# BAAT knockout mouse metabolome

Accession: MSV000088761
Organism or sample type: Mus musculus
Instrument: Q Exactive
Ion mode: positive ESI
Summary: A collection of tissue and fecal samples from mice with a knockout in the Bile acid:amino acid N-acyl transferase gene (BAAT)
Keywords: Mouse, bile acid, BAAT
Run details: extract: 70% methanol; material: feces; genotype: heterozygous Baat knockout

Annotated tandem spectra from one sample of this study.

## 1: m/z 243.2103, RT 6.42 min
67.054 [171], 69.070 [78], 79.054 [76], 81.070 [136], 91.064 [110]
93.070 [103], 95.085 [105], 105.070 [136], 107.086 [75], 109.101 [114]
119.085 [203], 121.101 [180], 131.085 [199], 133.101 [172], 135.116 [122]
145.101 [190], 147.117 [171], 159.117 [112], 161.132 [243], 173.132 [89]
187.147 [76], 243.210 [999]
Peaks explained: 161.132 C12H17+, 145.101 C11H13+, 133.101 C10H13+, 131.085 C10H11+, 121.101 C9H13+, 119.085 C9H11+. Ion formula C18H27+; adduct and structure open. (p = 1.00)

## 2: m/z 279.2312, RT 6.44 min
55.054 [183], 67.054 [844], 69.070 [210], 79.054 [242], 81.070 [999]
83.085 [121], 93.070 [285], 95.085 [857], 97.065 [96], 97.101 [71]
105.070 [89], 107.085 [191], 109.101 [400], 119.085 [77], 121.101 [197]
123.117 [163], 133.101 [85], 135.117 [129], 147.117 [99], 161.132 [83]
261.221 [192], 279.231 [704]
Main product ions: 95.085 C7H11+, 81.070 C6H9+. Ion formula C18H31O2+; adduct and structure open. (p = 1.00)

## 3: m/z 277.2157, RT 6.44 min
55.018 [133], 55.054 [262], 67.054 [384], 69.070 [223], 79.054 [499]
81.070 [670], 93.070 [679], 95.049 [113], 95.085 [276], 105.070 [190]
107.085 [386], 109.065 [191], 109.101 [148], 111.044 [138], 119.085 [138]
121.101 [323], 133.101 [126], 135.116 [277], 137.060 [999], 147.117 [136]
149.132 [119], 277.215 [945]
Assigned ions: 137.060 C8H9O2+, 93.070 C7H9+, 81.070 C6H9+, 79.054 C6H7+. Ion formula C18H29O2+; adduct and structure open. (p = 1.00)

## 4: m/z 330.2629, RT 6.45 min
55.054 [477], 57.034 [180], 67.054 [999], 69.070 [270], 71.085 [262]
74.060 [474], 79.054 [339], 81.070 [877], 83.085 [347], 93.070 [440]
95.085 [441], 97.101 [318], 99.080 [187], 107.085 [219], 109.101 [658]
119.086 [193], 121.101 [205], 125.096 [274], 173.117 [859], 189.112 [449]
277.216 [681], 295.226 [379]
Peaks explained: 173.117 C9H17O3+, 81.070 C6H9+, 67.054 C5H7+. Ion formula C18H36NO4+; adduct and structure open. (p = 1.00)

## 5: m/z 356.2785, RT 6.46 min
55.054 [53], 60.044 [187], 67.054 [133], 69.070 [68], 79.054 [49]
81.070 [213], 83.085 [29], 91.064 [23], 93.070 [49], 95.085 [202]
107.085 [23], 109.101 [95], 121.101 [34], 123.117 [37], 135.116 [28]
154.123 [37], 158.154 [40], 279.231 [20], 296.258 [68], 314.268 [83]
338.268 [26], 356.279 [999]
Ion formula C20H38NO4+; adduct and structure open. (p = 1.00)

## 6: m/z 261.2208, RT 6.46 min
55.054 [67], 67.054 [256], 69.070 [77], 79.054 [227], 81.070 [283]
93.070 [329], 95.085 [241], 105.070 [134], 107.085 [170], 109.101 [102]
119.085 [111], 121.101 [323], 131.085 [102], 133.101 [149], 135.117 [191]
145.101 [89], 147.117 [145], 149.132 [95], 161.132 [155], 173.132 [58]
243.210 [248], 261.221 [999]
Main product ions: 121.101 C9H13+, 93.070 C7H9+, 81.070 C6H9+, 67.054 C5H7+. Ion formula C18H29O+; adduct and structure open. (p = 1.00)

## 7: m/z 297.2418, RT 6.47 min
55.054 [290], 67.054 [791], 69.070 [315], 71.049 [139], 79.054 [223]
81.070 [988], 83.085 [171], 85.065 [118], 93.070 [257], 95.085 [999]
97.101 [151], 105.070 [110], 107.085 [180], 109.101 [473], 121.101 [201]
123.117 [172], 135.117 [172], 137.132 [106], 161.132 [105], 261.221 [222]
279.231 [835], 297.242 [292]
Main product ions: 279.231 C18H31O2+, 95.085 C7H11+, 81.070 C6H9+, 67.054 C5H7+. Ion formula C18H33O3+; adduct and structure open. (p = 1.00)

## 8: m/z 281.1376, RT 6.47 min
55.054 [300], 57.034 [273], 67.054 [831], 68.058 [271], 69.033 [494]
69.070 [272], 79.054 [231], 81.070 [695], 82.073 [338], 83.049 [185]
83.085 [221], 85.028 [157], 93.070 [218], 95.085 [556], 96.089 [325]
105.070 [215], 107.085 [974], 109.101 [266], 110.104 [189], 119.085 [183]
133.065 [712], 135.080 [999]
Main product ions: 135.080 C9H11O+, 107.085 C8H11+. Ion formula C15H21O5+; adduct and structure open. (p = 0.99)

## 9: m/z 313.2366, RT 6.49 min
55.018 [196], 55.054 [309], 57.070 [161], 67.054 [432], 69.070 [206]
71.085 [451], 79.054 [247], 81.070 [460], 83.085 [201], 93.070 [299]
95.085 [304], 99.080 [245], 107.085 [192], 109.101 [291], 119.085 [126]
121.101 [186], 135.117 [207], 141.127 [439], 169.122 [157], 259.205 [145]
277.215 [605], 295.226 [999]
Peaks explained: 295.226 C18H31O3+, 277.215 C18H29O2+, 81.070 C6H9+. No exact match. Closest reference: 8-hydroxy-8-(3-octyloxiran-2-yl)octanoic acid, CCCCCCCCC1OC1C(O)CCCCCCC(=O)O ([M+H-H2O]+ 297.2424), shifted by +15.9949 (+O). 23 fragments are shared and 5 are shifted. That gives C18H33O4+. The scaffold is a hypothesis.

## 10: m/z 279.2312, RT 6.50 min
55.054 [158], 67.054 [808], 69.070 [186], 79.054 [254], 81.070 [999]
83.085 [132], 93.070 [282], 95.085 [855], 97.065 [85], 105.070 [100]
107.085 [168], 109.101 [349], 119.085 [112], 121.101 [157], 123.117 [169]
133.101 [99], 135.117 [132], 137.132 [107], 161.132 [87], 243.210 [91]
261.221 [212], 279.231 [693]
Fragments: 109.101 C8H13+, 95.085 C7H11+, 93.070 C7H9+, 81.070 C6H9+, 79.054 C6H7+, 67.054 C5H7+. Ion formula C18H31O2+; adduct and structure open. Likely class: Fatty Acyls. (p = 1.00)

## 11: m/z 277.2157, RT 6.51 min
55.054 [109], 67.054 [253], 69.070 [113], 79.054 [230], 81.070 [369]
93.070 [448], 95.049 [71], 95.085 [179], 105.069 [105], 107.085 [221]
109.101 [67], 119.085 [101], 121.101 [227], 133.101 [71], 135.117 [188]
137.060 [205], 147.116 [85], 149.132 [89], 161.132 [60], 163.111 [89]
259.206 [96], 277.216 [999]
Main product ions: 121.101 C9H13+, 107.085 C8H11+, 93.070 C7H9+, 81.070 C6H9+, 79.054 C6H7+, 67.054 C5H7+. Ion formula C18H29O2+; adduct and structure open. (p = 1.00)

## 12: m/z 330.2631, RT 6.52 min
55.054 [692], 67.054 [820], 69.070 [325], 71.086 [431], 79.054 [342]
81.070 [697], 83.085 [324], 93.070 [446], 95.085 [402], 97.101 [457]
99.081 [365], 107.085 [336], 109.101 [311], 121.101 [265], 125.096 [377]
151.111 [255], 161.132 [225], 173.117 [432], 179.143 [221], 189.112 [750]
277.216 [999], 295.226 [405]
Fragment formulas: 277.216 C18H29O2+, 189.112 C9H17O4+, 97.101 C7H13+, 81.070 C6H9+, 67.054 C5H7+, 55.054 C4H7+. Ion formula C18H36NO4+; adduct and structure open. (p = 1.00)

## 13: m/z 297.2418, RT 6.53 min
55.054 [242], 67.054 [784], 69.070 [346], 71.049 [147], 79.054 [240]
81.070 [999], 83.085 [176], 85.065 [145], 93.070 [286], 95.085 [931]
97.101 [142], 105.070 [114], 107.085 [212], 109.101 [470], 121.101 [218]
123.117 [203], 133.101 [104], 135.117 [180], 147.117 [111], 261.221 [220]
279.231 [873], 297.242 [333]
Fragment formulas: 95.085 C7H11+, 81.070 C6H9+. Ion formula C18H33O3+; adduct and structure open. (p = 1.00)

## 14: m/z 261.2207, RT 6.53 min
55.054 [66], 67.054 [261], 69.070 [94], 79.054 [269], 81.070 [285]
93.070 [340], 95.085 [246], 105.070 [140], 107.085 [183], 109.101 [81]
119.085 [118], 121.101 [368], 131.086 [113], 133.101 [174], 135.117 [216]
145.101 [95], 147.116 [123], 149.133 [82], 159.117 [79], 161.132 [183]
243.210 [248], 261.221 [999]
Fragment formulas: 121.101 C9H13+, 93.070 C7H9+, 81.070 C6H9+. Ion formula C18H29O+; adduct and structure open. (p = 1.00)

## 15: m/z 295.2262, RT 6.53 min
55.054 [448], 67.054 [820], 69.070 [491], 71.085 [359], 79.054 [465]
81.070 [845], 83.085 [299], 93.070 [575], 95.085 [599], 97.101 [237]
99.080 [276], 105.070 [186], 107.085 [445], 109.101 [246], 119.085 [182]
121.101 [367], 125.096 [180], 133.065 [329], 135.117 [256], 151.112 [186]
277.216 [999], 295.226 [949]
Fragments: 277.216 C18H29O2+, 95.085 C7H11+, 93.070 C7H9+, 81.070 C6H9+, 69.070 C5H9+, 67.054 C5H7+. Ion formula C18H31O3+; adduct and structure open. (p = 1.00)

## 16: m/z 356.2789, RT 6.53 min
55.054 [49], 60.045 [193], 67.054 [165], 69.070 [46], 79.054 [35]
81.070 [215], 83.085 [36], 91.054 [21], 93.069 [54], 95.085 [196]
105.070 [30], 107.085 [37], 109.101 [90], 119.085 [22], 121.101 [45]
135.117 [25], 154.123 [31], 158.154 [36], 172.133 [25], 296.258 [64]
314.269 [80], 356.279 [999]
Assigned ions: 95.085 C7H11+, 81.070 C6H9+, 67.054 C5H7+, 60.045 C2H6NO+. Ion formula C20H38NO4+; adduct and structure open. (p = 1.00)

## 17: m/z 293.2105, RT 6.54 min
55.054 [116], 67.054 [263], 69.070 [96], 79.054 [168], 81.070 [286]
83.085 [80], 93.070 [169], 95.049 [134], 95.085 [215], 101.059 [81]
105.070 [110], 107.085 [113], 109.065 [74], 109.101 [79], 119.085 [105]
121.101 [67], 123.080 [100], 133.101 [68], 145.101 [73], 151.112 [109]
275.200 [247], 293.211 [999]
Assigned ions: 275.200 C18H27O2+, 95.085 C7H11+, 81.070 C6H9+, 67.054 C5H7+. Ion formula C18H29O3+; adduct and structure open. (p = 1.00)

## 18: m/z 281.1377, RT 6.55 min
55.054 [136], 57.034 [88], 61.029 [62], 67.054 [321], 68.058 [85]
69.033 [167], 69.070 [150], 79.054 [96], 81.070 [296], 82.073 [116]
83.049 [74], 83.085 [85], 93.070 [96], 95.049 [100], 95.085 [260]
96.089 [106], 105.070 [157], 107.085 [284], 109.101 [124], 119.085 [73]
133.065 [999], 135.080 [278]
Peaks explained: 135.080 C9H11O+, 133.065 C9H9O+, 107.085 C8H11+, 95.085 C7H11+, 81.070 C6H9+, 67.054 C5H7+. Ion formula C15H21O5+; adduct and structure open. (p = 0.96)

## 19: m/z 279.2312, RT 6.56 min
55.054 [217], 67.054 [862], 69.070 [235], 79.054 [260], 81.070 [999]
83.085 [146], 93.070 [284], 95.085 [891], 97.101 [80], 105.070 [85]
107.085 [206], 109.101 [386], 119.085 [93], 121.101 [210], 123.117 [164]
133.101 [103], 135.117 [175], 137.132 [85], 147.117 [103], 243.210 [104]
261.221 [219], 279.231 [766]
Main product ions: 109.101 C8H13+, 95.085 C7H11+, 81.070 C6H9+, 67.054 C5H7+. Ion formula C18H31O2+; adduct and structure open. Likely class: Fatty Acyls. (p = 1.00)

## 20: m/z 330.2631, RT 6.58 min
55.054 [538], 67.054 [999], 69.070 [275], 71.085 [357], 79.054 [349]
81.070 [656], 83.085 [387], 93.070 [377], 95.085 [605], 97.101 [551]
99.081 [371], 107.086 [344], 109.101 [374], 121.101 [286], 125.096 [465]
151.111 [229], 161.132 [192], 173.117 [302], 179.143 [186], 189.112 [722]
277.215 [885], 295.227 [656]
Fragment formulas: 277.215 C18H29O2+, 189.112 C9H17O4+, 81.070 C6H9+, 67.054 C5H7+. Ion formula C18H36NO4+; adduct and structure open. (p = 1.00)

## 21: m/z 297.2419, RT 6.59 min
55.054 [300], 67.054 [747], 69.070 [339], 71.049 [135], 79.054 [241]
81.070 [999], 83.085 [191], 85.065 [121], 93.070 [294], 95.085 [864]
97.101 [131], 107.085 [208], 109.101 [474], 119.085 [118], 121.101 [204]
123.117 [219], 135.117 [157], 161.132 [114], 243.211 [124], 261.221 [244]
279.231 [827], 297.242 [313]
Ion formula C18H33O3+; adduct and structure open. (p = 1.00)

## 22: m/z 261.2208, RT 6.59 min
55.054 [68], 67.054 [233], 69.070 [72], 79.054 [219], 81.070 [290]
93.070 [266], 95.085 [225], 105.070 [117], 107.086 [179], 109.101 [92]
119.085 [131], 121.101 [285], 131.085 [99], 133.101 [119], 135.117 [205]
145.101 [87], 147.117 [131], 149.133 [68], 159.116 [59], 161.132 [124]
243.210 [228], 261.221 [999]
Peaks explained: 121.101 C9H13+, 93.070 C7H9+, 81.070 C6H9+. Ion formula C18H29O+; adduct and structure open. (p = 1.00)

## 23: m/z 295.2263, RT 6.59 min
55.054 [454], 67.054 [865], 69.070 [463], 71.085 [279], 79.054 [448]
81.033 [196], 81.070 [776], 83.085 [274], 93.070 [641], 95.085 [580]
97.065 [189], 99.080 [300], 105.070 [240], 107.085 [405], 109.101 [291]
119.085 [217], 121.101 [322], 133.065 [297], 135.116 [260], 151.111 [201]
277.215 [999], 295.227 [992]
Assigned ions: 277.215 C18H29O2+, 95.085 C7H11+, 93.070 C7H9+, 81.070 C6H9+, 69.070 C5H9+, 67.054 C5H7+. Ion formula C18H31O3+; adduct and structure open. (p = 1.00)

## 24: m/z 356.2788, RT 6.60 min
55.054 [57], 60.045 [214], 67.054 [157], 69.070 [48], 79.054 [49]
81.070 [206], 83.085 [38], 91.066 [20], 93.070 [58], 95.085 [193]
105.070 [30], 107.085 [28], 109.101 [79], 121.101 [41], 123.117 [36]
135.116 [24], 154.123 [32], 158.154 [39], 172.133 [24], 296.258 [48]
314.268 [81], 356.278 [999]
Peaks explained: 95.085 C7H11+, 81.070 C6H9+, 60.045 C2H6NO+. Ion formula C20H38NO4+; adduct and structure open. (p = 1.00)

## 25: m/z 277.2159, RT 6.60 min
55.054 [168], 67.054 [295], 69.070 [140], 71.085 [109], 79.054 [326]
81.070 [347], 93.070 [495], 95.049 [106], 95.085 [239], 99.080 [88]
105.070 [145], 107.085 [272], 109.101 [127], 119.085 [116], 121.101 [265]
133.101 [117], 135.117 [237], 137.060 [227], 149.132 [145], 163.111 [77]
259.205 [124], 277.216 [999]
Fragment formulas: 121.101 C9H13+, 107.085 C8H11+, 93.070 C7H9+, 81.070 C6H9+, 79.054 C6H7+, 67.054 C5H7+. Ion formula C18H29O2+; adduct and structure open. (p = 1.00)
